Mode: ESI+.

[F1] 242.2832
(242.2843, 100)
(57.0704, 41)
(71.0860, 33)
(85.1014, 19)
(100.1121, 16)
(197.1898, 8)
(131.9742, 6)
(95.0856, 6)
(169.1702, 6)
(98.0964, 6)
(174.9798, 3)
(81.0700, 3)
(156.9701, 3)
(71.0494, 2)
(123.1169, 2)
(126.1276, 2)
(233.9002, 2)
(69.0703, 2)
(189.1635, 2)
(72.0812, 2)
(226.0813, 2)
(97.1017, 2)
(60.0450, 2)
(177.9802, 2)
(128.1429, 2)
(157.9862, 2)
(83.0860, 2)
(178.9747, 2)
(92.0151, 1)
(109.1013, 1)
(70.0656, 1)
Composition C16H36N+; not identified further. Class: Organonitrogen compounds. (p = 0.92). Observed at 340 s.
Peak assignments: 57.0704 C4H9+ | 69.0703 C5H9+ | 71.0860 C5H11+ | 72.0812 C4H10N+ | 85.1014 C6H13+ | 97.1017 C7H13+ | 100.1121 C6H14N+ | 242.2843 precursor

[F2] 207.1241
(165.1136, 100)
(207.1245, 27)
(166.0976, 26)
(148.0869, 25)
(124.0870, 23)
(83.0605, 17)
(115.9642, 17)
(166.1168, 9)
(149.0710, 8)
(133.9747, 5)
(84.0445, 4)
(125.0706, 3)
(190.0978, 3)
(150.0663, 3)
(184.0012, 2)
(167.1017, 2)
Likely formula C10H14N4O ([M+H]+, ion C10H15N4O+). (p = 0.79). Observed at 337 s.
Peak assignments: 83.0605 C4H7N2+ | 124.0870 C6H10N3+ | 148.0869 C8H10N3+ | 149.0710 C8H9N2O+ | 165.1136 C8H13N4+ | 166.0976 C8H12N3O+ | 207.1245 precursor

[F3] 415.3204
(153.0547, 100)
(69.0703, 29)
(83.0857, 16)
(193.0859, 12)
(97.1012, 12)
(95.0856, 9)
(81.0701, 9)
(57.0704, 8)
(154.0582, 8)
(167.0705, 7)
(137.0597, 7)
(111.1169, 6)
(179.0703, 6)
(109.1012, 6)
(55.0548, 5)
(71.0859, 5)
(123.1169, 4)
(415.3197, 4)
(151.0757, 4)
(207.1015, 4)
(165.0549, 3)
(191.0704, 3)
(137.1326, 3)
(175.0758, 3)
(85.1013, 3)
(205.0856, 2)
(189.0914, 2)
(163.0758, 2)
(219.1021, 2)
Composition C27H43O3+; not identified further. Class: Prenol lipids. (p = 0.99). Observed at 343 s.
Peak assignments: 55.0548 C4H7+ | 57.0704 C4H9+ | 69.0703 C5H9+ | 71.0859 C5H11+ | 81.0701 C6H9+ | 83.0857 C6H11+ | 95.0856 C7H11+ | 97.1012 C7H13+ | 109.1012 C8H13+ | 111.1169 C8H15+ | 123.1169 C9H15+ | 137.0597 C8H9O2+ | 151.0757 C9H11O2+ | 153.0547 C8H9O3+ | 167.0705 C9H11O3+ | 179.0703 C10H11O3+ | 193.0859 C11H13O3+ | 415.3197 precursor

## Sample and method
Organism or sample type: Mus musculus
MS platform: Q Exactive
Preparation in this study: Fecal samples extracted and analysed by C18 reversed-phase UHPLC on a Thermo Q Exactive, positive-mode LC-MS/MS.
This injection: method: C18 RP UHPLC, Q Exactive, positive mode; latitude and longitude as deposited: 42.06 N, 87.67 W; strain: C57BL/6N; time: day 4 of sleep disruption; treatment: sleep disruption; material: feces; medium: high-fat diet
Project: ONR MouseStudy
Accession: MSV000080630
